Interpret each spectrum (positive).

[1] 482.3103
158.0811	19	C7H12NO3+
211.1487	16	C16H19+
213.1642	19	C16H21+
227.1431	24	C16H19O+
229.1583	17	C16H21O+
287.2008	100	C19H27O2+
288.2038	22
317.2258	23	C24H29+
335.2359	64	C24H31O+
336.2399	20
353.2479	31	C24H33O2+
410.2687	76	C26H36NO3+ loss of H8O4
411.2723	18
428.2789	40	C26H38NO4+ loss of 3 H2O
Interpretation: Likely formula C26H43NO7 ([M+H]+, ion C26H44NO7+). Confidence 0.94. Observed at 4.0 min.
Chance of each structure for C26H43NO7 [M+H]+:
  CC(CCC(=O)NCC(=O)O)C1CCC2C3C(O)CC4C(O)C(O)CCC4(C)C3CC(O)C12C: 0.06
  CC(CCC(=O)NCC(=O)O)C1CCC2C3C(O)C(O)C4CC(O)CCC4(C)C3CC(O)C12C (in silico): 0.05
  CC(CCC(=O)NCC(=O)O)C1CCC2C3C(O)CC4CC(O)CC(O)C4(C)C3CC(O)C12C (in silico): 0.03
  something else: 0.86

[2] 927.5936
335.2364	34	C24H31O+
353.2466	13	C24H33O2+
354.2511	7
371.2603	5
410.2691	26	C26H36NO3+
411.2755	7
412.2851	18	C26H38NO3+
428.2792	48	C26H38NO4+
429.2817	14
430.2951	13	C26H40NO4+
446.2900	100	C26H40NO5+
447.2950	26
464.3004	68	C26H42NO6+
465.3039	16
Interpretation: Composition C52H83N2O12+; not identified further. Class: Steroids and steroid derivatives. Confidence 0.97. Observed at 4.2 min.

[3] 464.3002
199.1472	26	C15H19+
209.1316	36	C16H17+
213.1624	24
227.1431	45	C16H19O+
243.1382	23
253.1574	24	C18H21O+
307.2408	36	C23H31+
317.2259	45	C24H29+
335.2368	100	C24H31O+
336.2407	26
337.2513	28	C24H33O+
353.2477	51	C24H33O2+
410.2672	22	C26H36NO3+ loss of 3 H2O
412.2831	21
Interpretation: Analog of glycocholic acid (CC(CCC(=O)NCC(=O)O)C1CCC2C3C(O)CC4CC(O)CCC4(C)C3CC(O)C12C); mass difference -2.0157, -H2. So [M+H]+ of C26H41NO6. The link is tentative. Observed at 4.3 min.

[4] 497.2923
145.1009	26	C11H13+
159.1170	31	C12H15+
161.1317	17	C12H17+
199.1474	21	C15H19+
213.1625	26	C16H21+
215.1793	18	C16H23+
227.1780	18
231.1713	18
291.2308	39	C19H31O2+
305.2467	40	C20H33O2+
399.3253	100	C27H43O2+ loss of H2O4S
400.3283	36
417.3362	98	C27H45O3+ loss of SO3
418.3401	25
Interpretation: CARP toxin, C27H48O8S, [M+H-2H2O]+, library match (level 2). SMILES CC(CCCC(CO)COS(=O)(=O)O)C1CCC2C3C(O)CC4CC(O)CCC4(C)C3CC(O)C12C A positional isomer or stereoisomer could give the same spectrum. Belongs to Lipids and lipid-like molecules / Steroids and steroid derivatives. Observed at 4.3 min.

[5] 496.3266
106.0501	24	C3H8NO3+
188.0914	24	C8H14NO4+ (*C(C)CCC(=O)NC(CO)C(=O)O)
199.1480	18	C15H19+
209.1320	32	C16H17+
211.1481	13	C16H19+
213.1632	27	C16H21+
227.1428	35	C16H19O+
227.1785	15	C17H23+
319.2415	42	C24H31+
320.2458	12
337.2520	97	C24H33O+
338.2560	26
442.2946	100	C27H40NO4+ loss of 3 H2O
443.2990	27
Interpretation: C27H45NO7, seen as [M+H]+. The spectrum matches Ser-CA, C1(O)CCC2(C)C(C1)CC(O)C1C2CC(O)C2(C)C(C(C)CCC(=O)NC(CO)C(=O)O)CCC12 (MSI level 2). Class: Lipids and lipid-like molecules / Steroids and steroid derivatives. Observed at 4.4 min.

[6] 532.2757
141.9991	63	C2H8NO2S2+
156.0757	34
199.1479	28	C15H19+
209.1323	39	C16H17+
213.1646	44
224.0399	46	C7H14NO3S2+
227.1436	46	C16H19O+
227.1793	27	C17H23+
295.2397	19
319.2422	44	C24H31+
337.2522	100	C24H33O+
338.2547	19
478.2435	77	C26H40NO3S2+ loss of 3 H2O
479.2458	30
Interpretation: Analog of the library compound (CC(CCC(=O)NCCS(=O)(=O)O)C1C(O)CC2C3C(O)CC4CC(O)CCC4(C)C3CCC21C); mass difference +15.9772, +S -O. So [M+H]+ of C26H45NO6S2. The link is tentative. Observed at 4.4 min.

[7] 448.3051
158.0807	48	C7H12NO3+
159.1162	42	C12H15+
199.1474	41	C15H19+
201.1629	61	C15H21+
209.1318	41	C16H17+
213.1635	54	C16H21+
215.1789	50	C16H23+
227.1429	44	C16H19O+
319.2411	50	C24H31+
321.2573	76	C24H33+
337.2516	80	C24H33O+
339.2671	100	C24H35O+
412.2831	64	C26H38NO3+ loss of 2 H2O
414.2993	72
Interpretation: Composition C26H42NO5+; not identified further. Class: Steroids and steroid derivatives. Confidence 0.99. Observed at 4.5 min.

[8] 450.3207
147.1165	30	C11H15+
158.0815	28	C7H12NO3+
159.1168	28	C12H15+
161.1320	34	C12H17+
175.1474	29	C13H19+
177.1264	28	C12H17O+
201.1640	56	C15H21+
211.1476	23	C16H19+
213.1640	27	C16H21+
215.1788	41	C16H23+
321.2570	76	C24H33+
339.2671	100	C24H35O+
340.2702	26
414.2999	68	C26H40NO3+ loss of 2 H2O
Interpretation: [M+H]+, C26H43NO5, CC(CCC(=O)NCC(=O)O)C1CCC2C3C(O)CC4CC(O)CCC4(C)C3CCC12C, Glycoursodeoxycholic acid [level 2] The isomer glycodeoxycholic acid (CC(CCC(=O)NCC(=O)O)C1CCC2C3CCC4CC(O)CCC4(C)C3CC(O)C12C) fits about as well. Observed at 4.5 min.

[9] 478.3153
145.1006	17	C11H13+
199.1475	23	C15H19+
209.1311	34
211.1479	15	C16H19+
213.1629	33	C16H21+
227.1425	32	C16H19O+
227.1789	18	C17H23+
309.2574	52	C23H33+
319.2403	46
337.2520	100	C24H33O+
338.2571	15
355.2638	23	C24H35O2+
426.2994	76
478.3134	15	C27H44NO6+ (precursor)
Interpretation: Composition C27H44NO6+; not identified further. Class: Steroids and steroid derivatives. Confidence 0.99. Observed at 4.6 min.

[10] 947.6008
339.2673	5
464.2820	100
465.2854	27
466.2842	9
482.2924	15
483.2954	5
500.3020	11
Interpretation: Unassigned. Observed at 4.7 min.

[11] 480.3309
172.0962	20	C8H14NO3+ (*C(C)CCC(=O)NC(C)C(=O)O)
199.1479	20	C15H19+
209.1320	41	C16H17+
211.1475	18	C16H19+
213.1631	36	C16H21+
225.1630	16	C17H21+
227.1427	38	C16H19O+
227.1792	21	C17H23+
229.1579	15	C16H21O+
319.2411	57	C24H31+
320.2454	15
337.2523	100	C24H33O+
338.2556	24
426.3000	54	C27H40NO3+ loss of 3 H2O
Interpretation: Ala-CA, C27H45NO6, [M+H]+, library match (level 2). SMILES CC(NC(=O)CCC(C)C1CCC2C3C(O)CC4CC(O)CCC4(C)C3CC(O)C12C)C(=O)O. Observed at 4.8 min.

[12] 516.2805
141.9990	45	C2H8NO2S2+
161.1318	22	C12H17+
201.1641	28	C15H21+
211.1461	21
215.1787	51	C16H23+
224.0408	47	C7H14NO3S2+
229.1579	29	C16H21O+
229.1946	23
243.1743	22
321.2578	55	C24H33+
339.2686	77	C24H35O+
340.2703	23
480.2595	100	C26H42NO3S2+ loss of 2 H2O
481.2637	25
Interpretation: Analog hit: Taurochenodeoxycholic acid | CC(CCC(=O)NCCS(=O)(=O)O)C1CCC2C3C(O)CC4CC(O)CCC4(C)C3CCC12C | [M+H]+ | delta +15.9772 | +S -O. Ion C26H46NO5S2+, neutral C26H45NO5S2. The formula is firmer than the structure. Observed at 4.9 min.

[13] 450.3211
147.1165	11	C11H15+
158.0808	17	C7H12NO3+
161.1319	13	C12H17+
175.1475	16	C13H19+
177.1269	12	C12H17O+
189.1628	10	C14H21+
201.1634	35	C15H21+
213.1632	10	C16H21+
215.1791	25	C16H23+
321.2570	35	C24H33+
339.2677	62	C24H35O+
340.2713	17
414.2994	100	C26H40NO3+ loss of 2 H2O
415.3034	25
Interpretation: Composition C26H44NO5+; not identified further. Class: Steroids and steroid derivatives. May be an in-source fragment. Confidence 1.00. Observed at 4.9 min.

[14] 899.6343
339.2674	7	C24H35O+
414.2996	100	C26H40NO3+
415.3029	28
416.3056	4
432.3105	28	C26H42NO4+
433.3139	7
450.3214	4	C26H44NO5+
Interpretation: Composition C52H87N2O10+; not identified further. Class: Steroids and steroid derivatives. Confidence 1.00. Observed at 5.0 min.
Chance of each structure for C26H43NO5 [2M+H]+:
  Glycoursodeoxycholic acid, CC(CCC(=O)NCC(=O)O)C1CCC2C3C(O)CC4CC(O)CCC4(C)C3CCC12C: 0.30
  glycodeoxycholic acid, CC(CCC(=O)NCC(=O)O)C1CCC2C3CCC4CC(O)CCC4(C)C3CC(O)C12C: 0.06
  Glycohyodeoxycholic acid, CC(CCC(=O)NCC(=O)O)C1CCC2C3CC(O)C4CC(O)CCC4(C)C3CCC12C: 0.05
  something else: 0.59

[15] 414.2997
133.1010	28	C10H13+
135.1167	30	C10H15+
147.1164	34	C11H15+
149.1326	30	C11H17+
159.1165	27	C12H15+
161.1321	32	C12H17+
201.1631	42	C15H21+
211.1472	50	C16H19+
213.1632	31	C16H21+
215.1787	62	C16H23+
229.1584	46	C16H21O+
321.2568	74	C24H33+ loss of C2H7NO3
339.2679	100	C24H35O+ loss of C2H5NO2
414.2987	76	C26H40NO3+ (precursor)
Interpretation: Composition C26H40NO3+; not identified further. Class: Steroids and steroid derivatives. Confidence 1.00. Observed at 5.1 min.

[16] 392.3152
121.1015	21	C9H13+
135.1165	27	C10H15+
147.1175	21	C11H15+
149.1323	28	C11H17+
161.1323	28	C12H17+
177.1274	26	C12H17O+
201.1632	33	C15H21+
203.1427	22	C14H19O+
211.1484	32	C16H19+
215.1792	51	C16H23+
229.1580	38
321.2575	62	C24H33+ loss of H9NO3
339.2683	83	C24H35O+ loss of 2 H2O + NH3
356.2941	100	C24H38NO+ loss of 2 H2O
Interpretation: Composition C24H42NO3+; not identified further. Class: Steroids and steroid derivatives. Confidence 0.93. Observed at 5.1 min.

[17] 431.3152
145.1013	21	C11H13+
147.1170	13	C11H15+
159.1173	19	C12H15+
171.1165	11	C13H15+
199.1471	17	C15H19+
213.1636	24	C16H21+
227.1787	21	C17H23+
241.1955	13	C18H25+
253.1941	13	C19H25+
254.2019	14	C19H26+•
255.2103	21	C19H27+
367.2979	27	C26H39O+ loss of CH2O2 + H2O
413.3045	100	C27H41O3+ loss of H2O
414.3066	28
Interpretation: Likely formula C27H46O6 ([M+H-2H2O]+, ion C27H43O4+). Class: Steroids and steroid derivatives. Confidence 0.71. Observed at 5.1 min.
Chance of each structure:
  CC(CCCC(C)(O)C(=O)O)C1CCC2C3C(O)CC4CC(O)CCC4(C)C3CC(O)C12C as [M+H-2H2O]+: 0.12
  CC(=CCCC(C)C1CCC2C3C(O)CC4CC(O)CCC4(C)C3CC(O)C12C)C(=O)O as [M+H-H2O]+: 0.04
  CC(CCC(O)C(C)C(=O)O)C1CCC2C3C(O)CC4CC(O)CCC4(C)C3CC(O)C12C as [M+H-2H2O]+: 0.03
  something else: 0.81

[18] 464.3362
149.1327	16	C11H17+
161.1326	18	C12H17+
172.0970	16	C8H14NO3+
201.1630	20	C15H21+
211.1482	20	C16H19+
215.1788	35	C16H23+
229.1588	28	C16H21O+
229.1947	18	C17H25+
321.2570	64	C24H33+
322.2592	15
339.2681	91	C24H35O+
340.2713	25
428.3156	100	C27H42NO3+ loss of 2 H2O
429.3189	28
Interpretation: [M+H]+ of C27H45NO5: Ala-DCA, CC(NC(=O)CCC(C)C1CCC2C3CCC4CC(O)CCC4(C)C3CC(O)C12C)C(=O)O, or an isomer much like it. Class: Steroids and steroid derivatives. Confidence 0.96. Observed at 5.2 min.
Chance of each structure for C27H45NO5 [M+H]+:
  Ala-DCA, CC(NC(=O)CCC(C)C1CCC2C3CCC4CC(O)CCC4(C)C3CC(O)C12C)C(=O)O: 0.17
  CC(CCC(=O)N(C)CC(=O)O)C1CCC2C3C(O)CC4CCCCC4(C)C3CC(O)C12C: 0.04
  CC(CCC(=O)N(C)CC(=O)O)C1CCC2C3CCC4CC(O)CCC4(C)C3CC(O)C12C: 0.03
  something else: 0.76

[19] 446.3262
133.0992	25
159.1177	22
175.1483	22	C13H19+
201.1645	28
211.1506	25
213.1636	26	C16H21+
215.1801	41	C16H23+
227.1780	32
229.1577	32	C16H21O+
229.1946	27	C17H25+
321.2580	94	C24H33+
339.2682	100	C24H35O+
340.2731	28
428.3165	51	C27H42NO3+ loss of H2O
Interpretation: Composition C27H44NO4+; not identified further. Class: Steroids and steroid derivatives. Confidence 1.00. Observed at 5.4 min.

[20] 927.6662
339.2700	12
428.3148	100	C27H42NO3+
429.3180	34
430.3225	5
446.3275	17	C30H42N2O+•
447.3337	6
464.3368	9	C27H46NO5+
Interpretation: Composition C54H91N2O10+; not identified further. Class: Steroids and steroid derivatives. Confidence 0.99. Observed at 5.5 min.
Chance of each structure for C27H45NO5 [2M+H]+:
  COC(=O)CNC(=O)CCC(C)C1CCC2C3C(O)CC4CC(O)CCC4(C)C3CCC12C: 0.13
  Sarcoursodeoxycholic acid, CC(CCC(=O)N(C)CC(=O)O)C1CCC2C3C(O)CC4CC(O)CCC4(C)C3CCC12C: 0.10
  Ala-HDCA, CC(NC(=O)CCC(C)C1CCC2C3CC(O)C4CC(O)CCC4(C)C3CCC12C)C(=O)O (in silico): 0.07
  Alanine conjugated chenodeoxycholic acid, CC(NC(=O)CCC(C)C1CCC2C3C(O)CC4CC(O)CCC4(C)C3CCC12C)C(=O)O: 0.05
  something else: 0.65

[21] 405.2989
133.1008	17	C10H13+
145.1005	20	C11H13+
147.1172	22	C11H15+
159.1178	27
161.1326	18	C12H17+
185.1311	23
199.1474	29	C15H19+
213.1639	47	C16H21+
227.1427	22
227.1788	25	C17H23+
241.1956	18	C18H25+
337.2527	15	C24H33O+ loss of CH8O3
369.2783	100	C25H37O2+ loss of 2 H2O
370.2805	21
Interpretation: Composition C25H41O4+; not identified further. Class: Steroids and steroid derivatives. Confidence 1.00. Observed at 5.6 min.

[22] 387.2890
119.0853	20	C9H11+
133.1008	22	C10H13+
145.1008	37	C11H13+
159.1172	32	C12H15+
185.1321	39	C14H17+
199.1471	50	C15H19+
209.1327	19	C16H17+
211.1487	23	C16H19+
213.1636	55	C16H21+
227.1416	34
227.1786	27	C17H23+
254.2023	26	C19H26+•
319.2412	21	C24H31+ loss of CH8O3
369.2791	100	C25H37O2+ loss of H2O
Interpretation: Composition C25H39O3+; not identified further. Confidence 1.00. Observed at 5.6 min.

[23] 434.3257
135.1169	19	C10H15+
161.1326	20	C12H17+
177.1268	17
187.1476	18	C14H19+
201.1628	18	C15H21+
213.1622	27
215.1781	23
227.1783	22	C17H23+
241.1946	18	C18H25+
323.2728	100	C24H35+
324.2750	23
341.2832	82	C24H37O+ loss of C2H7NO3
342.2863	23
416.3157	52	C26H42NO3+ loss of H2O
Interpretation: Level 3: C26H43NO4 | [M+H]+ | Glycolithocholic acid or isomer | C(NC(=O)CCC(C)C1CCC2C3CCC4CC(O)CCC4(C)C3CCC12C)C(=O)O. (Steroids and steroid derivatives). Observed at 5.7 min.

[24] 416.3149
107.0858	28	C8H11+
135.1165	44	C10H15+
147.1167	35	C11H15+
149.1322	33	C11H17+
159.1160	27	C12H15+
161.1331	39	C12H17+
177.1273	32	C12H17O+
187.1479	28	C14H19+
213.1644	39	C16H21+
227.1785	30	C17H23+
241.1932	27
323.2729	100	C24H35+ loss of C2H7NO3
341.2835	77	C24H37O+ loss of C2H5NO2
416.3157	39	C26H42NO3+ (precursor)
Interpretation: Composition C26H42NO3+; not identified further. Class: Steroids and steroid derivatives. Confidence 1.00. Co-elutes with scan 23, which gives this ion as a fragment: possibly formed in the source. Observed at 5.7 min.

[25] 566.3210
98.9848	5
104.1071	35	C5H14NO+
125.0031	7
132.0897	5
146.9812	8	C2H5NaO4P+
184.0722	100
185.0794	12
191.1426	5	C13H19O+
240.1071	12
258.1214	8
361.2787	6
507.2462	52	C25H41NaO7P+ loss of C3H9N
508.2536	10
543.0718	5
Interpretation: Composition C28H50NNaO7P+; not identified further. Class: Glycerophospholipids. Confidence 1.00. Observed at 5.7 min.

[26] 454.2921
239.2362	4	C16H31O+
282.2794	18	C18H36NO+
313.2731	100	C19H37O3+
314.2765	21
Interpretation: [M+H]+ of LPE 16:0, C21H44NO7P (rule-based lipid annotation). Observed at 5.8 min.

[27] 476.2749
120.9666	10
195.0016	18
313.2738	47	C19H37O3+
314.2788	12
353.2685	7
415.2217	11	C19H37NaO6P+ loss of C2H7NO
433.2301	100
434.2357	13
435.2357	5
476.2722	6	C21H44NNaO7P+ (precursor)
Interpretation: [M+Na]+ of LPE 16:0, C21H44NO7P; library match, given at the level the spectrum supports. The spectrum gives chain length, not branching or attachment site. Observed at 5.8 min.

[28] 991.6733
104.1076	13	C5H14NO+
184.0726	27	C5H15NO4P+
478.3304	6	C31H44NO3+
496.3388	100	C24H51NO7P+
497.3413	27
498.3423	4
991.6726	6	C48H101N2O14P2+ (precursor)
Interpretation: Composition C48H101N2O14P2+; not identified further. Class: Glycerophospholipids. Confidence 0.98. Observed at 5.8 min.

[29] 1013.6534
104.1070	30	C5H14NO+
459.2439	33
460.2523	10
496.3391	11
518.3211	100	C24H50NNaO7P+
519.3237	31
520.3293	4
1013.6501	5	C48H100N2NaO14P2+ (precursor)
Interpretation: Composition C48H100N2NaO14P2+; not identified further. Confidence 0.99. Observed at 5.8 min.

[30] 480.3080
155.0106	5	C3H8O5P+
308.2937	24	C20H38NO+
339.2888	100	C21H39O3+
340.2931	25
Interpretation: lysophosphatidylethanolamine; LPE 18:1; C23H46NO7P; [M+H]+. Observed at 5.9 min.

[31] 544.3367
104.1073	37	C5H14NO+
124.9982	5
146.9810	22	C2H5NaO4P+
184.0726	25
339.2886	28	C21H39O3+
340.2885	6
459.2491	6	C21H41NaO7P+ loss of C5H11N
485.2636	100	C23H43NaO7P+ loss of C3H9N
486.2681	23
487.2776	6	C23H45NaO7P+ loss of C3H7N
544.3318	14	C26H52NNaO7P+ (precursor)
Interpretation: Likely formula C26H52NO7P ([M+Na]+, ion C26H52NNaO7P+). Confidence 0.98. Observed at 6.0 min.

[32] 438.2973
266.2830	100	C18H36N+
267.2911	14
284.2893	12
364.2576	7
438.2957	9	C21H45NO6P+ (precursor)
Interpretation: Level 3: C21H44NO6P | [M+H]+ | LPE O-16:1 or isomer. Double-bond position and branching are not determined. Observed at 6.0 min.

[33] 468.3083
155.0122	5
296.2950	20	C19H38NO+
327.2910	100
328.2922	22
337.2451	4
Interpretation: [M+H]+ of LPE 17:0, C22H46NO7P (rule-based lipid annotation). Observed at 6.0 min.

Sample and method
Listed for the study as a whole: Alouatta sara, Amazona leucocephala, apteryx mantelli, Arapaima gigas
MS platform: maXis
Extract: methanol (100%)
Method: positive ESI, C18, maXis qTOF
Material: gall bladder
Order: primates
Project: BileAcid - AnimalExtracts 88 positive
